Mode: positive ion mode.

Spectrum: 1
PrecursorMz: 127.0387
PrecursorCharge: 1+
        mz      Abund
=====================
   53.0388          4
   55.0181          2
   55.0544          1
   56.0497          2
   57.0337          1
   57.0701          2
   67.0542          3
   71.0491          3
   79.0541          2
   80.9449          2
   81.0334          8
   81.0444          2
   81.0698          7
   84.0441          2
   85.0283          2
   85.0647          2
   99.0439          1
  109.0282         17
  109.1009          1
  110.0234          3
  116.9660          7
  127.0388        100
Composition C6H7O3+; not identified further. RT 60 s.
Peaks:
  m/z 53.0388 C4H5+ (C2H2O3 lost)
  m/z 55.0181 C3H3O+ (C3H4O2 lost)
  m/z 55.0544 C4H7+ (C2O3 lost)
  m/z 57.0337 C3H5O+ (C3H2O2 lost)
  m/z 71.0491 C4H7O+ (C2O2 lost)
  m/z 81.0334 C5H5O+ (CH2O2 lost)
  m/z 85.0283 C4H5O2+ (C2H2O lost)
  m/z 99.0439 C5H7O2+ (CO lost)
  m/z 109.0282 C6H5O2+ (H2O lost)
  m/z 127.0388 C6H7O3+ precursor

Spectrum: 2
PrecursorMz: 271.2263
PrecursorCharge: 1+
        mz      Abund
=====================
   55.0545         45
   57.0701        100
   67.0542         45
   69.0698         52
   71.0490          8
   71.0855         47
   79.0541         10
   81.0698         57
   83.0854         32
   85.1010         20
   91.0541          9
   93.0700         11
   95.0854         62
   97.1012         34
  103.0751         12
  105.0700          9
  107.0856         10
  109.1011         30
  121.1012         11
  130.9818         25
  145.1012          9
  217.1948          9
Composition C16H31O3+; not identified further. RT 61 s.
Peaks:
  m/z 55.0545 C4H7+
  m/z 57.0701 C4H9+
  m/z 67.0542 C5H7+
  m/z 69.0698 C5H9+
  m/z 71.0490 C4H7O+
  m/z 71.0855 C5H11+
  m/z 79.0541 C6H7+ (C10H24O3 lost)
  m/z 81.0698 C6H9+ (C10H22O3 lost)
  m/z 83.0854 C6H11+ (C10H20O3 lost)
  m/z 85.1010 C6H13+ (C10H18O3 lost)
  m/z 91.0541 C7H7+ (C9H24O3 lost)
  m/z 93.0700 C7H9+ (C9H22O3 lost)
  m/z 95.0854 C7H11+ (C9H20O3 lost)
  m/z 97.1012 C7H13+ (C9H18O3 lost)
  m/z 103.0751 C5H11O2+ (C11H20O lost)
  m/z 105.0700 C8H9+ (C8H22O3 lost)
  m/z 107.0856 C8H11+ (C8H20O3 lost)
  m/z 109.1011 C8H13+ (C8H18O3 lost)
  m/z 121.1012 C9H13+ (C7H18O3 lost)
  m/z 145.1012 C11H13+ (C5H18O3 lost)
  m/z 217.1948 C16H25+ (3 H2O lost)

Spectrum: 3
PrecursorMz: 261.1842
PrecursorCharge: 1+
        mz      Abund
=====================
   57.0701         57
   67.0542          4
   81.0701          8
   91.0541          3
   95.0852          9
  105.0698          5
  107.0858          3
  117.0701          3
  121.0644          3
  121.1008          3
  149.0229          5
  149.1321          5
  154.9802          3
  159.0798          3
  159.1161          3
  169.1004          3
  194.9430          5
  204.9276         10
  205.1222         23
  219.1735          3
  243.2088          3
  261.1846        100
Composition C17H25O2+; not identified further. RT 63 s.
Peaks:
  m/z 57.0701 C4H9+
  m/z 67.0542 C5H7+ (C12H18O2 lost)
  m/z 81.0701 C6H9+ (C11H16O2 lost)
  m/z 91.0541 C7H7+ (C10H18O2 lost)
  m/z 95.0852 C7H11+ (C10H14O2 lost)
  m/z 105.0698 C8H9+ (C9H16O2 lost)
  m/z 107.0858 C8H11+ (C9H14O2 lost)
  m/z 117.0701 C9H9+ (C8H16O2 lost)
  m/z 121.0644 C8H9O+ (C9H16O lost)
  m/z 121.1008 C9H13+ (C8H12O2 lost)
  m/z 149.1321 C11H17+ (C6H8O2 lost)
  m/z 159.0798 C11H11O+ (C6H14O lost)
  m/z 159.1161 C12H15+ (C5H10O2 lost)
  m/z 205.1222 C13H17O2+ (C4H8 lost)
  m/z 219.1735 C15H23O+ (C2H2O lost)
  m/z 261.1846 C17H25O2+ precursor

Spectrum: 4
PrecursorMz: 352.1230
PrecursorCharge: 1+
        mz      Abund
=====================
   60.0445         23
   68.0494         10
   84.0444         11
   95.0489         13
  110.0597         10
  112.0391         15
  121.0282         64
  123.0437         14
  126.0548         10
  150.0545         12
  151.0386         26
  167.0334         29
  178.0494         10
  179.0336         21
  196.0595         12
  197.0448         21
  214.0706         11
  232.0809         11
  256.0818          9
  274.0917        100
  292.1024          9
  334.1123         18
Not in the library, but it fragments like Aceneuramic acid (CC(=O)NC(C(O)CC(=O)C(=O)O)C(O)C(O)C(O)CO) offset by +42.0106 = +C2H2O. 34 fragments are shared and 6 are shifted. Formula C13H21NO10, [M+H]+. Reads as an acetyl group added. RT 65 s.
Peaks:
  m/z 60.0445 C2H6NO+
  m/z 68.0494 C4H6N+
  m/z 84.0444 C4H6NO+
  m/z 95.0489 C6H7O+
  m/z 110.0597 C6H8NO+
  m/z 112.0391 C5H6NO2+
  m/z 121.0282 C7H5O2+
  m/z 123.0437 C7H7O2+
  m/z 126.0548 C6H8NO2+
  m/z 150.0545 C8H8NO2+
  m/z 151.0386 C8H7O3+
  m/z 167.0334 C8H7O4+ (C5H15NO6 lost)
  m/z 178.0494 C9H8NO3+ (C4H14O7 lost)
  m/z 179.0336 C9H7O4+ (C4H15NO6 lost)
  m/z 214.0706 C9H12NO5+ (C4H10O5 lost)
  m/z 232.0809 C9H14NO6+ (C4H8O4 lost)
  m/z 256.0818 C11H14NO6+ (C2H8O4 lost)
  m/z 274.0917 C11H16NO7+ (C2H6O3 lost)
  m/z 292.1024 C11H18NO8+ (C2H4O2 lost)
  m/z 334.1123 C13H20NO9+ (H2O lost)

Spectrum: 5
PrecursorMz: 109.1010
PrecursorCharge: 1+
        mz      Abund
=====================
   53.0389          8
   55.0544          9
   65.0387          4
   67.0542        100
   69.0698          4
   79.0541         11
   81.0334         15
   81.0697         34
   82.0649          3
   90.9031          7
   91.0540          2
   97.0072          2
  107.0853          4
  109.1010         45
Composition C8H13+; not identified further. May be an in-source fragment. RT 65 s.
Peaks:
  m/z 53.0389 C4H5+ (C4H8 lost)
  m/z 55.0544 C4H7+ (C4H6 lost)
  m/z 65.0387 C5H5+ (C3H8 lost)
  m/z 67.0542 C5H7+ (C3H6 lost)
  m/z 79.0541 C6H7+ (C2H6 lost)
  m/z 81.0697 C6H9+ (C2H4 lost)
  m/z 109.1010 C8H13+ precursor

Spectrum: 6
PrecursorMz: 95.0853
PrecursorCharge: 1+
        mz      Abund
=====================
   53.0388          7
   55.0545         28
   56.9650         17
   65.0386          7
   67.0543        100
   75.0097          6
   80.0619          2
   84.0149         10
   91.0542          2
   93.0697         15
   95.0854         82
Composition C7H11+; not identified further. RT 66 s.
Peaks:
  m/z 53.0388 C4H5+ (C3H6 lost)
  m/z 55.0545 C4H7+ (C3H4 lost)
  m/z 65.0386 C5H5+ (C2H6 lost)
  m/z 67.0543 C5H7+ (C2H4 lost)
  m/z 95.0854 C7H11+ precursor

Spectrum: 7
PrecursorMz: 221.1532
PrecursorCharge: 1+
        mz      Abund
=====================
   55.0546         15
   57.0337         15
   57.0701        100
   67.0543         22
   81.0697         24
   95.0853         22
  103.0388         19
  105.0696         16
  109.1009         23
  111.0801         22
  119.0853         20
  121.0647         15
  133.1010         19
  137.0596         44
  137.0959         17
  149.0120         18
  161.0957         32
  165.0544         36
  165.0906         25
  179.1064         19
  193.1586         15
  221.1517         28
Composition C14H21O2+; not identified further. RT 68 s.
Peaks:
  m/z 55.0546 C4H7+ (C10H14O2 lost)
  m/z 57.0337 C3H5O+ (C11H16O lost)
  m/z 57.0701 C4H9+ (C10H12O2 lost)
  m/z 67.0543 C5H7+ (C9H14O2 lost)
  m/z 81.0697 C6H9+ (C8H12O2 lost)
  m/z 95.0853 C7H11+ (C7H10O2 lost)
  m/z 105.0696 C8H9+ (C6H12O2 lost)
  m/z 109.1009 C8H13+ (C6H8O2 lost)
  m/z 111.0801 C7H11O+ (C7H10O lost)
  m/z 119.0853 C9H11+ (C5H10O2 lost)
  m/z 121.0647 C8H9O+ (C6H12O lost)
  m/z 133.1010 C10H13+ (C4H8O2 lost)
  m/z 137.0596 C8H9O2+ (C6H12 lost)
  m/z 137.0959 C9H13O+ (C5H8O lost)
  m/z 161.0957 C11H13O+ (C3H8O lost)
  m/z 165.0906 C10H13O2+ (C4H8 lost)
  m/z 179.1064 C11H15O2+ (C3H6 lost)
  m/z 193.1586 C13H21O+ (CO lost)
  m/z 221.1517 C14H21O2+ precursor

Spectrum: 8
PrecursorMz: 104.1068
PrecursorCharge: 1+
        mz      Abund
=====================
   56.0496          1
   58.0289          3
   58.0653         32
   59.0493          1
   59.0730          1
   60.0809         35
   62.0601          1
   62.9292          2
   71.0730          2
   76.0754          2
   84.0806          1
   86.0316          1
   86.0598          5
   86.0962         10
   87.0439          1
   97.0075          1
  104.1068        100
Composition C5H14NO+; not identified further. Likely class: Organonitrogen compounds. RT 68 s.
Peaks:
  m/z 58.0653 C3H8N+ (C2H6O lost)
  m/z 60.0809 C3H10N+ (C2H4O lost)
  m/z 76.0754 C3H10NO+ (C2H4 lost)
  m/z 86.0962 C5H12N+ (H2O lost)
  m/z 104.1068 C5H14NO+ precursor

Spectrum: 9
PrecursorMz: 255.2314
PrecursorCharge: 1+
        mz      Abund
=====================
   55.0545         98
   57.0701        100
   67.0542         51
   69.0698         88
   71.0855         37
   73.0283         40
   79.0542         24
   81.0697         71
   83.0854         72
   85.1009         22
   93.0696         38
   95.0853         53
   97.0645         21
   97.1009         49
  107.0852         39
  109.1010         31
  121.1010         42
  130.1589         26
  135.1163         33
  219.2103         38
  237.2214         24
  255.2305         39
Composition C16H31O2+; not identified further. Likely class: Fatty Acyls. RT 69 s.
Peaks:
  m/z 55.0545 C4H7+
  m/z 57.0701 C4H9+ (C12H22O2 lost)
  m/z 67.0542 C5H7+ (C11H24O2 lost)
  m/z 69.0698 C5H9+ (C11H22O2 lost)
  m/z 71.0855 C5H11+ (C11H20O2 lost)
  m/z 73.0283 C3H5O2+ (C13H26 lost)
  m/z 79.0542 C6H7+ (C10H24O2 lost)
  m/z 81.0697 C6H9+ (C10H22O2 lost)
  m/z 83.0854 C6H11+ (C10H20O2 lost)
  m/z 85.1009 C6H13+ (C10H18O2 lost)
  m/z 93.0696 C7H9+ (C9H22O2 lost)
  m/z 95.0853 C7H11+ (C9H20O2 lost)
  m/z 97.0645 C6H9O+ (C10H22O lost)
  m/z 97.1009 C7H13+ (C9H18O2 lost)
  m/z 107.0852 C8H11+ (C8H20O2 lost)
  m/z 109.1010 C8H13+ (C8H18O2 lost)
  m/z 121.1010 C9H13+ (C7H18O2 lost)
  m/z 135.1163 C10H15+ (C6H16O2 lost)
  m/z 219.2103 C16H27+ (2 H2O lost)
  m/z 237.2214 C16H29O+ (H2O lost)
  m/z 255.2305 C16H31O2+ precursor

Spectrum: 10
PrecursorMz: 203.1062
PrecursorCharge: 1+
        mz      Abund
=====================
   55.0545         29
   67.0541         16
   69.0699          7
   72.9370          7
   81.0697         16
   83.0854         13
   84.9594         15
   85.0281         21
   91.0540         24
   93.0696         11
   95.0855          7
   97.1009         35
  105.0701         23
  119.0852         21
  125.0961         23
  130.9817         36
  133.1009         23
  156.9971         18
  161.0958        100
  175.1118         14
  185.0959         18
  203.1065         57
Composition C13H15O2+; not identified further. RT 69 s.
Peaks:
  m/z 55.0545 C4H7+ (C9H8O2 lost)
  m/z 67.0541 C5H7+ (C8H8O2 lost)
  m/z 69.0699 C5H9+ (C8H6O2 lost)
  m/z 81.0697 C6H9+ (C7H6O2 lost)
  m/z 83.0854 C6H11+ (C7H4O2 lost)
  m/z 85.0281 C4H5O2+ (C9H10 lost)
  m/z 91.0540 C7H7+ (C6H8O2 lost)
  m/z 93.0696 C7H9+ (C6H6O2 lost)
  m/z 95.0855 C7H11+ (C6H4O2 lost)
  m/z 105.0701 C8H9+ (C5H6O2 lost)
  m/z 119.0852 C9H11+ (C4H4O2 lost)
  m/z 133.1009 C10H13+ (C3H2O2 lost)
  m/z 161.0958 C11H13O+ (C2H2O lost)
  m/z 175.1118 C12H15O+ (CO lost)
  m/z 185.0959 C13H13O+ (H2O lost)
  m/z 203.1065 C13H15O2+ precursor

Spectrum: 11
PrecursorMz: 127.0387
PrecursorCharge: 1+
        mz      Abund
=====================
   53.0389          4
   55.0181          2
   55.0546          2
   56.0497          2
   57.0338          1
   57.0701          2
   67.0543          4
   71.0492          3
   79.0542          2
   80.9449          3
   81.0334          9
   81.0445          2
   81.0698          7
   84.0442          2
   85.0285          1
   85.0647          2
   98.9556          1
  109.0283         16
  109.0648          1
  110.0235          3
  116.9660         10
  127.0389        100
Composition C6H7O3+; not identified further. RT 70 s.
Peaks:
  m/z 53.0389 C4H5+ (C2H2O3 lost)
  m/z 55.0181 C3H3O+ (C3H4O2 lost)
  m/z 55.0546 C4H7+ (C2O3 lost)
  m/z 57.0338 C3H5O+ (C3H2O2 lost)
  m/z 71.0492 C4H7O+ (C2O2 lost)
  m/z 81.0334 C5H5O+ (CH2O2 lost)
  m/z 85.0285 C4H5O2+ (C2H2O lost)
  m/z 109.0283 C6H5O2+ (H2O lost)
  m/z 127.0389 C6H7O3+ precursor

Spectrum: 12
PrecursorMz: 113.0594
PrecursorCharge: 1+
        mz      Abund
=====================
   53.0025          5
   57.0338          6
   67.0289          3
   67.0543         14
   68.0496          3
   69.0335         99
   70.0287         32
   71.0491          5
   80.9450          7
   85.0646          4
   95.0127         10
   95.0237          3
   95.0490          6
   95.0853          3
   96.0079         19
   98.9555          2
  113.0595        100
Composition C6H9O2+; not identified further. RT 70 s.
Ranked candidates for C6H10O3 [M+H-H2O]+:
  (Hydroxyethyl)methacrylate, C=C(C)C(=O)OCCO: 30%
  something else: 70%
Peaks:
  m/z 53.0025 C3HO+ (C3H8O lost)
  m/z 57.0338 C3H5O+ (C3H4O lost)
  m/z 67.0543 C5H7+ (CH2O2 lost)
  m/z 69.0335 C4H5O+ (C2H4O lost)
  m/z 71.0491 C4H7O+ (C2H2O lost)
  m/z 95.0490 C6H7O+ (H2O lost)
  m/z 113.0595 C6H9O2+ precursor

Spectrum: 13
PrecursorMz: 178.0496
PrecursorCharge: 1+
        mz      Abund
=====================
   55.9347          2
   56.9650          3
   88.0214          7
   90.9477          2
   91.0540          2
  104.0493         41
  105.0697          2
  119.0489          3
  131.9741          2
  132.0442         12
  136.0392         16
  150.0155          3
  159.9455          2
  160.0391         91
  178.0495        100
Composition C9H8NO3+; not identified further. RT 73 s.
Ranked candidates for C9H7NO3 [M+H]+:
  2-hydroxy-1H-indole-3-carboxylic acid, O=C(O)c1c(O)[nH]c2ccccc12: 7%
  ABOA, CC(=O)c1cccc2oc(=O)[nH]c12: 6%
  something else: 87%
Peaks:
  m/z 104.0493 C7H6N+ (C2H2O3 lost)
  m/z 132.0442 C8H6NO+ (CH2O2 lost)
  m/z 136.0392 C7H6NO2+ (C2H2O lost)
  m/z 160.0391 C9H6NO2+ (H2O lost)
  m/z 178.0495 C9H8NO3+ precursor

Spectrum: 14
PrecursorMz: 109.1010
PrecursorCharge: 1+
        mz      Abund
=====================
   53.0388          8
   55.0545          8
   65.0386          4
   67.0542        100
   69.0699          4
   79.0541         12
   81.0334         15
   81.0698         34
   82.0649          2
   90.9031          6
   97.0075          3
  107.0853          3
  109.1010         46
Composition C8H13+; not identified further. RT 75 s.
Peaks:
  m/z 53.0388 C4H5+ (C4H8 lost)
  m/z 55.0545 C4H7+ (C4H6 lost)
  m/z 67.0542 C5H7+ (C3H6 lost)
  m/z 69.0699 C5H9+ (C3H4 lost)
  m/z 79.0541 C6H7+ (C2H6 lost)
  m/z 81.0698 C6H9+ (C2H4 lost)
  m/z 109.1010 C8H13+ precursor

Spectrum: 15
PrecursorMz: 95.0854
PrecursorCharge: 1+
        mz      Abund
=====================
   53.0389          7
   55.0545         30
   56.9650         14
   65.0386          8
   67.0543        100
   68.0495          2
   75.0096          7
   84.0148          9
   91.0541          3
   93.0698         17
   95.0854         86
Composition C7H11+; not identified further. RT 76 s.
Peaks:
  m/z 53.0389 C4H5+ (C3H6 lost)
  m/z 55.0545 C4H7+ (C3H4 lost)
  m/z 65.0386 C5H5+ (C2H6 lost)
  m/z 67.0543 C5H7+ (C2H4 lost)
  m/z 95.0854 C7H11+ precursor

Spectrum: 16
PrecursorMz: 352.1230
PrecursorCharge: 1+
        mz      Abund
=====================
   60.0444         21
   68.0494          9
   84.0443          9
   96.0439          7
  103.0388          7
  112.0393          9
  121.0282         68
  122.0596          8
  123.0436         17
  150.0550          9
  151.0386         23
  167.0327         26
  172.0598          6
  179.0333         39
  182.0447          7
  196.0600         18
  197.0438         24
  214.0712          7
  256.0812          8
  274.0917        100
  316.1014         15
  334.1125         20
Level 3: related to the [M+H]+ ion of Aceneuramic acid, CC(=O)NC(C(O)CC(=O)C(=O)O)C(O)C(O)C(O)CO, with +C2H2O (+42.0106 Da). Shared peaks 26, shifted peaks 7. Likely C13H21NO10, observed as [M+H]+. Most simply an acetyl group added, position undetermined. Treat the relationship as a lead only. RT 77 s.
Peaks:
  m/z 60.0444 C2H6NO+
  m/z 68.0494 C4H6N+
  m/z 84.0443 C4H6NO+
  m/z 96.0439 C5H6NO+
  m/z 103.0388 C4H7O3+
  m/z 112.0393 C5H6NO2+
  m/z 121.0282 C7H5O2+
  m/z 122.0596 C7H8NO+
  m/z 123.0436 C7H7O2+
  m/z 150.0550 C8H8NO2+
  m/z 151.0386 C8H7O3+
  m/z 167.0327 C8H7O4+ (C5H15NO6 lost)
  m/z 172.0598 C7H10NO4+ (C6H12O6 lost)
  m/z 179.0333 C9H7O4+ (C4H15NO6 lost)
  m/z 214.0712 C9H12NO5+ (C4H10O5 lost)
  m/z 256.0812 C11H14NO6+ (C2H8O4 lost)
  m/z 274.0917 C11H16NO7+ (C2H6O3 lost)
  m/z 316.1014 C13H18NO8+ (2 H2O lost)
  m/z 334.1125 C13H20NO9+ (H2O lost)

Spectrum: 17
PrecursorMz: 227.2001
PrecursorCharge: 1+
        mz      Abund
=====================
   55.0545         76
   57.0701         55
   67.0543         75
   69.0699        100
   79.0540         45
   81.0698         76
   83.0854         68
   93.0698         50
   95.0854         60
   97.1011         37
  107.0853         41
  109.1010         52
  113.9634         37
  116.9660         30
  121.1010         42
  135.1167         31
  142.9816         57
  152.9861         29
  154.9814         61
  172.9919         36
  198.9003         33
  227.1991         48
Composition C14H27O2+; not identified further. RT 78 s.
Peaks:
  m/z 55.0545 C4H7+ (C10H20O2 lost)
  m/z 57.0701 C4H9+ (C10H18O2 lost)
  m/z 67.0543 C5H7+ (C9H20O2 lost)
  m/z 69.0699 C5H9+ (C9H18O2 lost)
  m/z 79.0540 C6H7+ (C8H20O2 lost)
  m/z 81.0698 C6H9+ (C8H18O2 lost)
  m/z 83.0854 C6H11+ (C8H16O2 lost)
  m/z 93.0698 C7H9+ (C7H18O2 lost)
  m/z 95.0854 C7H11+ (C7H16O2 lost)
  m/z 97.1011 C7H13+ (C7H14O2 lost)
  m/z 107.0853 C8H11+ (C6H16O2 lost)
  m/z 109.1010 C8H13+ (C6H14O2 lost)
  m/z 121.1010 C9H13+ (C5H14O2 lost)
  m/z 227.1991 C14H27O2+ precursor

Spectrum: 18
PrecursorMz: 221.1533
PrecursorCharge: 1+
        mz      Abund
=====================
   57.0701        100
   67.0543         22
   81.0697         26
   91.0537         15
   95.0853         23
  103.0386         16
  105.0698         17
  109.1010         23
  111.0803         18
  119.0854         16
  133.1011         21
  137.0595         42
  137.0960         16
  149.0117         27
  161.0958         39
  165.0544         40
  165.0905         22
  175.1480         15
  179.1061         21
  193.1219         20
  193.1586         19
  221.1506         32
Composition C14H21O2+; not identified further. RT 79 s.
Peaks:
  m/z 57.0701 C4H9+ (C10H12O2 lost)
  m/z 67.0543 C5H7+ (C9H14O2 lost)
  m/z 81.0697 C6H9+ (C8H12O2 lost)
  m/z 91.0537 C7H7+ (C7H14O2 lost)
  m/z 95.0853 C7H11+ (C7H10O2 lost)
  m/z 105.0698 C8H9+ (C6H12O2 lost)
  m/z 109.1010 C8H13+ (C6H8O2 lost)
  m/z 111.0803 C7H11O+ (C7H10O lost)
  m/z 119.0854 C9H11+ (C5H10O2 lost)
  m/z 133.1011 C10H13+ (C4H8O2 lost)
  m/z 137.0595 C8H9O2+ (C6H12 lost)
  m/z 137.0960 C9H13O+ (C5H8O lost)
  m/z 161.0958 C11H13O+ (C3H8O lost)
  m/z 165.0905 C10H13O2+ (C4H8 lost)
  m/z 175.1480 C13H19+ (CH2O2 lost)
  m/z 179.1061 C11H15O2+ (C3H6 lost)
  m/z 193.1219 C12H17O2+ (C2H4 lost)
  m/z 193.1586 C13H21O+ (CO lost)
  m/z 221.1506 C14H21O2+ precursor

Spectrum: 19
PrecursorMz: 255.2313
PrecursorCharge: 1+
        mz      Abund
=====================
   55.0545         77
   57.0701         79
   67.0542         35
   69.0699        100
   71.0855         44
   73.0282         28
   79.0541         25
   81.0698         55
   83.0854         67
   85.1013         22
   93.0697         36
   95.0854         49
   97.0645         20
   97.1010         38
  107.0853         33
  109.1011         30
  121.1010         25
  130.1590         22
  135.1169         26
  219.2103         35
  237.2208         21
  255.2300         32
Composition C16H31O2+; not identified further. Likely class: Fatty Acyls. RT 79 s.
Peaks:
  m/z 55.0545 C4H7+
  m/z 57.0701 C4H9+ (C12H22O2 lost)
  m/z 67.0542 C5H7+ (C11H24O2 lost)
  m/z 69.0699 C5H9+ (C11H22O2 lost)
  m/z 71.0855 C5H11+ (C11H20O2 lost)
  m/z 73.0282 C3H5O2+ (C13H26 lost)
  m/z 79.0541 C6H7+ (C10H24O2 lost)
  m/z 81.0698 C6H9+ (C10H22O2 lost)
  m/z 83.0854 C6H11+ (C10H20O2 lost)
  m/z 85.1013 C6H13+ (C10H18O2 lost)
  m/z 93.0697 C7H9+ (C9H22O2 lost)
  m/z 95.0854 C7H11+ (C9H20O2 lost)
  m/z 97.0645 C6H9O+ (C10H22O lost)
  m/z 97.1010 C7H13+ (C9H18O2 lost)
  m/z 107.0853 C8H11+ (C8H20O2 lost)
  m/z 109.1011 C8H13+ (C8H18O2 lost)
  m/z 121.1010 C9H13+ (C7H18O2 lost)
  m/z 135.1169 C10H15+ (C6H16O2 lost)
  m/z 219.2103 C16H27+ (2 H2O lost)
  m/z 237.2208 C16H29O+ (H2O lost)
  m/z 255.2300 C16H31O2+ precursor

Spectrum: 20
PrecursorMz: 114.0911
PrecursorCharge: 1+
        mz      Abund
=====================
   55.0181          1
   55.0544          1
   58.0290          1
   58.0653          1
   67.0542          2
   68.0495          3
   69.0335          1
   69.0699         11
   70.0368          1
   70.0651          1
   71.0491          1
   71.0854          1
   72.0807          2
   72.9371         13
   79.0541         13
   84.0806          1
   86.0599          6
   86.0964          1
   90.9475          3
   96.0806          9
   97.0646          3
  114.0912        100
Composition C6H12NO+; not identified further. RT 81 s.
Peaks:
  m/z 55.0181 C3H3O+ (C3H9N lost)
  m/z 55.0544 C4H7+ (C2H5NO lost)
  m/z 58.0290 C2H4NO+ (C4H8 lost)
  m/z 58.0653 C3H8N+ (C3H4O lost)
  m/z 67.0542 C5H7+ (CH5NO lost)
  m/z 68.0495 C4H6N+ (C2H6O lost)
  m/z 69.0335 C4H5O+ (C2H7N lost)
  m/z 69.0699 C5H9+ (CH3NO lost)
  m/z 70.0651 C4H8N+ (C2H4O lost)
  m/z 71.0491 C4H7O+ (C2H5N lost)
  m/z 71.0854 C5H11+ (HNCO lost)
  m/z 72.0807 C4H10N+ (C2H2O lost)
  m/z 79.0541 C6H7+ (H2O + NH3 lost)
  m/z 84.0806 C5H10N+ (CH2O lost)
  m/z 86.0599 C4H8NO+ (C2H4 lost)
  m/z 86.0964 C5H12N+ (CO lost)
  m/z 96.0806 C6H10N+ (H2O lost)
  m/z 97.0646 C6H9O+ (NH3 lost)
  m/z 114.0912 C6H12NO+ precursor

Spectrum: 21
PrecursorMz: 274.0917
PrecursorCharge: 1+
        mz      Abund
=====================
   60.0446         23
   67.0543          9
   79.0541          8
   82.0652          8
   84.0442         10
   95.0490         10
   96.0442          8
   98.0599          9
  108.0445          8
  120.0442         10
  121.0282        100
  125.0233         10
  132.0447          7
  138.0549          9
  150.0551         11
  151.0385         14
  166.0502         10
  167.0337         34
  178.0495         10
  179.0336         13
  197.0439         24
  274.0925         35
Likely formula C11H19NO9 ([M+H-2H2O]+, ion C11H16NO7+). RT 81 s.
Ranked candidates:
  N-acetylneuraminate, CC(=O)NC1C(O)CC(O)(C(=O)O)OC1C(O)C(O)CO as [M+H-2H2O]+: 30%
  5-N-Acetyl-2-deoxy-2,3-didehydro-neuraminic acid, CC(=O)NC1C(O)C=C(C(=O)O)OC1C(O)C(O)CO as [M+H-H2O]+: 21%
  N-acetyl-2,7-anhydro-alpha-neuraminic acid, CC(=O)NC1C(O)CC2(C(=O)O)OC(C(O)CO)C1O2 as [M+H-H2O]+: 4%
  CC(=O)NC1C2CC(O)(OC1C(O)C(O)CO)C(=O)O2 as [M+H-H2O]+: 4%
  something else: 41%
Peaks:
  m/z 60.0446 C2H6NO+
  m/z 67.0543 C5H7+
  m/z 79.0541 C6H7+ (C5H9NO7 lost)
  m/z 82.0652 C5H8N+ (C6H8O7 lost)
  m/z 84.0442 C4H6NO+ (C7H10O6 lost)
  m/z 95.0490 C6H7O+ (C5H9NO6 lost)
  m/z 96.0442 C5H6NO+ (C6H10O6 lost)
  m/z 98.0599 C5H8NO+ (C6H8O6 lost)
  m/z 108.0445 C6H6NO+ (C5H10O6 lost)
  m/z 120.0442 C7H6NO+ (C4H10O6 lost)
  m/z 121.0282 C7H5O2+ (C4H11NO5 lost)
  m/z 125.0233 C6H5O3+ (C5H11NO4 lost)
  m/z 132.0447 C8H6NO+ (C3H10O6 lost)
  m/z 138.0549 C7H8NO2+ (C4H8O5 lost)
  m/z 150.0551 C8H8NO2+ (C3H8O5 lost)
  m/z 151.0385 C8H7O3+ (C3H9NO4 lost)
  m/z 166.0502 C8H8NO3+ (C3H8O4 lost)
  m/z 167.0337 C8H7O4+ (C3H9NO3 lost)
  m/z 178.0495 C9H8NO3+ (C2H8O4 lost)
  m/z 179.0336 C9H7O4+ (C2H9NO3 lost)
  m/z 197.0439 C9H9O5+ (C2H7NO2 lost)
  m/z 274.0925 C11H16NO7+ precursor

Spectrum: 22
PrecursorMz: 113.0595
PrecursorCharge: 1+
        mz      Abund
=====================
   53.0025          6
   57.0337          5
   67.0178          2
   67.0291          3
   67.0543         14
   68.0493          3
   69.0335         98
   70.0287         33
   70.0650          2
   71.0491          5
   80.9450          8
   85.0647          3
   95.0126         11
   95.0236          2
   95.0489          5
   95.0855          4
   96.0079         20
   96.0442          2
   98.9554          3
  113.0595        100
Composition C6H9O2+; not identified further. RT 81 s.
Ranked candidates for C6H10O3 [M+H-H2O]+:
  (Hydroxyethyl)methacrylate, C=C(C)C(=O)OCCO: 30%
  something else: 70%
Peaks:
  m/z 53.0025 C3HO+ (C3H8O lost)
  m/z 57.0337 C3H5O+ (C3H4O lost)
  m/z 67.0543 C5H7+ (CH2O2 lost)
  m/z 69.0335 C4H5O+ (C2H4O lost)
  m/z 71.0491 C4H7O+ (C2H2O lost)
  m/z 95.0489 C6H7O+ (H2O lost)
  m/z 113.0595 C6H9O2+ precursor

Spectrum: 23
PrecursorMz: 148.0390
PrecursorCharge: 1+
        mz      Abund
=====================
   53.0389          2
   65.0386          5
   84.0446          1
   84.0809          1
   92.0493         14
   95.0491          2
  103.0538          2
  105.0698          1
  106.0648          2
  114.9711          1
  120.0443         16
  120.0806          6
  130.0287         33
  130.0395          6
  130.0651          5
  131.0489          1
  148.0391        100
Likely formula C8H5NO2 ([M+H]+, ion C8H6NO2+). RT 82 s.
Ranked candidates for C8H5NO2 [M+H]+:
  Isatin, O=C1C(O)=Nc2ccccc21: 36%
  Phthalimide, O=C1N=C(O)c2ccccc21: 8%
  something else: 56%
Peaks:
  m/z 65.0386 C5H5+ (C3HNO2 lost)
  m/z 92.0493 C6H6N+ (C2O2 lost)
  m/z 120.0443 C7H6NO+ (CO lost)
  m/z 148.0391 C8H6NO2+ precursor

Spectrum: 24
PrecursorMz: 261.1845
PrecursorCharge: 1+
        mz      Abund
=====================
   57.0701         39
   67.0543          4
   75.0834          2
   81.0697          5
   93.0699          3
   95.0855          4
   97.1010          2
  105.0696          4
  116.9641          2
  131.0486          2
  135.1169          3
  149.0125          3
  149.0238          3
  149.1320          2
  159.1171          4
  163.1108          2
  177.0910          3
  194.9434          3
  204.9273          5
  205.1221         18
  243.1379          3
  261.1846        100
Composition C17H25O2+; not identified further. RT 82 s.
Ranked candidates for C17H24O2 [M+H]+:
  3-(3,5-ditert-butylphenyl)prop-2-enoic acid, CC(C)(C)c1cc(C=CC(=O)O)cc(C(C)(C)C)c1: 6%
  2,6-ditert-butyl-4-(1-hydroxyprop-2-ynyl)phenol, C#CC(O)c1cc(C(C)(C)C)c(O)c(C(C)(C)C)c1: 4%
  something else: 90%
Peaks:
  m/z 57.0701 C4H9+
  m/z 67.0543 C5H7+ (C12H18O2 lost)
  m/z 81.0697 C6H9+ (C11H16O2 lost)
  m/z 93.0699 C7H9+ (C10H16O2 lost)
  m/z 95.0855 C7H11+ (C10H14O2 lost)
  m/z 97.1010 C7H13+ (C10H12O2 lost)
  m/z 105.0696 C8H9+ (C9H16O2 lost)
  m/z 131.0486 C9H7O+ (C8H18O lost)
  m/z 135.1169 C10H15+ (C7H10O2 lost)
  m/z 149.1320 C11H17+ (C6H8O2 lost)
  m/z 159.1171 C12H15+ (C5H10O2 lost)
  m/z 163.1108 C11H15O+ (C6H10O lost)
  m/z 177.0910 C11H13O2+ (C6H12 lost)
  m/z 205.1221 C13H17O2+ (C4H8 lost)
  m/z 261.1846 C17H25O2+ precursor

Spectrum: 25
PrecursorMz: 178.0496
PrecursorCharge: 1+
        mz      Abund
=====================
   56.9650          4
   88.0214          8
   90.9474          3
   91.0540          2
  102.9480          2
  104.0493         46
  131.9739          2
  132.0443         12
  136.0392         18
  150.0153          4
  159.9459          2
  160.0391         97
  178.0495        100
Composition C9H8NO3+; not identified further. RT 84 s.
Ranked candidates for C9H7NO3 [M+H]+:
  2-hydroxy-1H-indole-3-carboxylic acid, O=C(O)c1c(O)[nH]c2ccccc12: 7%
  ABOA, CC(=O)c1cccc2oc(=O)[nH]c12: 6%
  something else: 87%
Peaks:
  m/z 104.0493 C7H6N+ (C2H2O3 lost)
  m/z 132.0443 C8H6NO+ (CH2O2 lost)
  m/z 136.0392 C7H6NO2+ (C2H2O lost)
  m/z 160.0391 C9H6NO2+ (H2O lost)
  m/z 178.0495 C9H8NO3+ precursor

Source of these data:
MS platform: Q Exactive
Run type: blank
Method: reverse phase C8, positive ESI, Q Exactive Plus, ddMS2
Data set: Mice GIMap Large-Intestine Positive
Accession: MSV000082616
